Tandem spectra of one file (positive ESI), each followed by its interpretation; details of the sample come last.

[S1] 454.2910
m 5-20%:
70.066 [C4H8N+] 84.083 130.086 [C6H12NO2+] 226.154 [C11H20N3O2+] 293.220 321.218 451.266
s 20-100%:
129.103 [C6H13N2O+] 147.113 [C6H15N2O2+] 244.165 [C11H22N3O3+]
Call: C23H40N3O6+; most likely C23H39N3O6 as [M+H]+. No structure assigned. RT 259 s.

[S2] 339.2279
m 5-20%:
129.102 [C6H13N2O+] 133.101 [C10H13+] 154.085 165.126 [C11H17O+]
s 20-100%:
84.081 [C5H10N+] 193.123 [C12H17O2+] 210.149 [C12H20NO2+] 276.195 [C17H26NO2+] 321.217 [C18H29N2O3+] 339.227 [precursor]
Call: Composition C18H31N2O4+; not identified further. Class: Carboxylic acids and derivatives. RT 262 s.

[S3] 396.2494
m 5-20%:
151.086 [C8H11N2O+] 166.087 [C9H12NO2+] 168.101 [C9H14NO2+] 250.142
s 20-100%:
84.081 [C5H10N+] 109.101 [C8H13+] 129.102 [C6H13N2O+] 180.102 [C10H14NO2+] 222.149 [C13H20NO2+] 396.249 [precursor]
Call: C20H34N3O5+; most likely C20H33N3O5 as [M+H]+. No structure assigned. RT 262 s.

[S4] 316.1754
m 5-20%:
143.034 [C6H7O4+] 165.128 [C11H17O+] 193.121 [C12H17O2+]
s 20-100%:
105.034 [C7H5O+] 106.050 [C3H8NO3+] 133.101 [C10H13+] 147.117 [C11H15+] 149.060 [C9H9O2+] 157.049 [C7H9O4+] 255.158
Call: Composition C15H26NO6+; not identified further. RT 268 s.

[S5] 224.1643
m 5-20%:
93.071 94.065 [C6H8N+] 107.084 108.080 117.069 [C9H9+] 120.081 [C8H10N+] 132.081 146.097 [C10H12N+] 148.112 [C10H14N+]
s 20-100%:
134.096 [C9H12N+]
Call: C13H22NO2+; most likely C13H21NO2 as [M+H]+. No structure assigned. RT 270 s.

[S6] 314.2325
w 0-5%:
86.033 107.086 150.063
m 5-20%:
105.033 [C7H5O+] 135.117 [C10H15+] 144.102 [C7H14NO2+] 255.159 [C14H23O4+]
s 20-100%:
85.029 [C4H5O2+] 149.059 [C9H9O2+] 314.232 [precursor]
Call: acylcarnitine; CAR 10:1; C17H31NO4; [M+H]+. Double-bond position and branching are not determined. RT 273 s.

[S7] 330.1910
m 5-20%:
74.061 105.069 [C8H9+] 165.127 [C11H17O+] 193.122 [C12H17O2+]
s 20-100%:
102.055 105.033 [C7H5O+] 120.066 133.101 [C10H13+] 147.116 [C11H15+] 149.059 [C9H9O2+]
Call: Composition C16H28NO6+; not identified further. RT 284 s.

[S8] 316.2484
w 0-5%:
86.032 105.033
m 5-20%:
144.102 [C7H14NO2+] 149.060 155.142 [C10H19O+] 257.175 [C14H25O4+]
s 20-100%:
85.029 [C4H5O2+] 316.248 [precursor]
Call: C17H33NO4, seen as [M+H]+: CAR 10:0. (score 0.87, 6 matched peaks). RT 291 s.

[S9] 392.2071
m 5-20%:
119.049 [C8H7O+] 121.064 133.100 147.044 [C9H7O2+] 328.190
s 20-100%:
123.044 [C7H7O2+] 136.075 [C8H10NO+] 147.116 165.054 [C9H9O3+] 182.080 [C9H12NO3+]
Call: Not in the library, but it fragments like FA 11:1 amide of tyrosine offset by +43.9898 = +CO2. (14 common, 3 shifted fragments) Likely C21H29NO6, observed as [M+H]+. The formula is firmer than the structure. RT 303 s.

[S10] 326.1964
m 5-20%:
105.070 [C8H9+] 114.054 [C5H8NO2+] 165.127 [C11H17O+] 175.112 [C12H15O+] 193.123 [C12H17O2+]
s 20-100%:
70.066 [C4H8N+] 116.070 [C5H10NO2+] 133.101 [C10H13+] 147.117 [C11H15+] 308.185 [C17H26NO4+]
Call: C17H28NO5+; most likely C17H27NO5 as [M+H]+. No structure assigned. RT 304 s.

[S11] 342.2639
w 0-5%:
181.157
m 5-20%:
121.101 [C9H13+] 144.102 [C7H14NO2+] 163.076 [C10H11O2+] 163.147 [C12H19+] 240.230 283.190 [C16H27O4+]
s 20-100%:
85.029 [C4H5O2+] 105.033 [C7H5O+] 342.264 [precursor]
Call: Lipid: CAR 12:1 (C19H35NO4, [M+H]+). RT 309 s.

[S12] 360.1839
m 5-20%:
295.174
s 20-100%:
104.054 [C4H10NS+] 105.033 [C7H5O+] 133.030 133.102 [C10H13+] 147.116 [C11H15+] 150.058 [C5H12NO2S+] 163.075 [C10H11O2+] 248.164 [C15H22NO2+] 294.170 [C16H24NO4+]
Call: C17H30NO5S+; most likely C17H29NO5S as [M+H]+. No structure assigned. RT 323 s.

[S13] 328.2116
m 5-20%:
118.087 [C5H12NO2+] 194.123
s 20-100%:
72.081 [C4H10N+] 105.070 [C8H9+] 133.102 [C10H13+] 147.117 [C11H15+] 149.059 [C9H9O2+] 165.126 193.122 [C12H17O2+] 264.195 [C16H26NO2+]
Call: Composition C17H30NO5+; not identified further. Class: Carboxylic acids and derivatives. RT 326 s.

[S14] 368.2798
w 0-5%:
86.031 147.116 [C11H15+]
m 5-20%:
81.070 [C6H9+] 95.085 [C7H11+] 109.101 [C8H13+] 133.100 [C10H13+] 144.102 [C7H14NO2+] 189.164 [C14H21+]
s 20-100%:
85.029 [C4H5O2+] 368.279 [precursor]
Call: Composition C21H38NO4+; not identified further. RT 327 s.

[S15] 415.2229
m 5-20%:
118.065 [C8H8N+] 132.081 [C9H10N+] 144.080 [C10H10N+] 170.060 [C11H8NO+] 189.074 351.207 [C22H27N2O2+]
s 20-100%:
130.065 [C9H8N+] 146.060 [C9H8NO+] 159.091 [C10H11N2+] 188.070 [C11H10NO2+]
Call: C23H31N2O5+; most likely C23H30N2O5 as [M+H]+. No structure assigned. RT 339 s.

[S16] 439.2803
w 0-5%:
87.100
m 5-20%:
70.066 [C4H8N+] 117.073 133.101 [C10H13+] 147.117 [C11H15+] 193.122 [C12H17O2+] 278.210 [C17H28NO2+] 296.222 [C17H30NO3+]
s 20-100%:
86.097 [C5H12N+] 116.070 [C5H10NO2+]
Call: C23H39N2O6+; most likely C23H38N2O6 as [M+H]+. No structure assigned. RT 342 s.
Chance of each structure for C23H38N2O6 [M+H]+: CCC(C)C(NC(=O)CC1CCC(=O)C1CCCCCO)C(=O)N1CCCC1C(=O)O (in silico): 17% | not listed: 83%

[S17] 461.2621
m 5-20%:
222.148 [C13H20NO2+] 252.140 365.213 459.329
s 20-100%:
116.071 [C5H10NO2+] 138.052 [C5H9NNaO2+] 154.083 [C6H13NNaO2+] 251.136 [C11H20N2NaO3+] 364.210 [C18H31NNaO5+] 461.261 [precursor]
Call: C23H38N2NaO6+; most likely C23H38N2O6 as [M+Na]+. No structure assigned. RT 343 s.

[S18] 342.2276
s 20-100%:
86.097 [C5H12N+] 105.033 [C7H5O+] 105.069 [C8H9+] 132.102 [C6H14NO2+] 133.101 [C10H13+] 147.117 [C11H15+] 154.086 [C8H12NO2+] 193.122 [C12H17O2+] 210.147 278.210
Call: C18H32NO5+; most likely C18H31NO5 as [M+H]+. No structure assigned. RT 344 s.

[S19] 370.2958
w 0-5%:
86.032 97.064 [C6H9O+] 209.189
m 5-20%:
121.101 [C9H13+] 135.117 [C10H15+] 144.102 [C7H14NO2+] 191.178 311.221 [C18H31O4+]
s 20-100%:
85.029 [C4H5O2+] 370.295 [precursor]
Call: CAR 14:1, C21H39NO4, [M+H]+; acylcarnitine by its class-specific fragments. RT 347 s.

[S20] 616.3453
m 5-20%:
140.070 [C7H10NO2+] 152.070 [C8H10NO2+] 475.995 477.988 514.295
s 20-100%:
188.092 [C8H14NO4+] 313.274 [C19H37O3+] 314.278 532.305 [C26H47NO8P+] 540.007
Call: C27H55NO12P+; most likely C27H54NO12P as [M+H]+. No structure assigned. RT 375 s.
Chance of each structure for C27H54NO12P [M+H]+: CCCCCCCCCCCCCCCC(=O)OCC(O)COP(=O)(O)OCCNCC1(O)OCC(O)C(O)C1O: 41% | CCCCCCCCCCCCCCCC(=O)OC(CO)COP(=O)(O)OCCNCC1(O)OCC(O)C(O)C1O: 13% | not listed: 46%

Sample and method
Species: Homo sapiens
Mass spectrometer: maXis
Study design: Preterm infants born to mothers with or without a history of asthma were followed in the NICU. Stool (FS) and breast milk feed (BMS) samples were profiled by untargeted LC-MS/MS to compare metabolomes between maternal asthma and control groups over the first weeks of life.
Clinical group: preterm infant
Method: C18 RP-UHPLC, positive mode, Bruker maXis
Material: infant stool
Dataset: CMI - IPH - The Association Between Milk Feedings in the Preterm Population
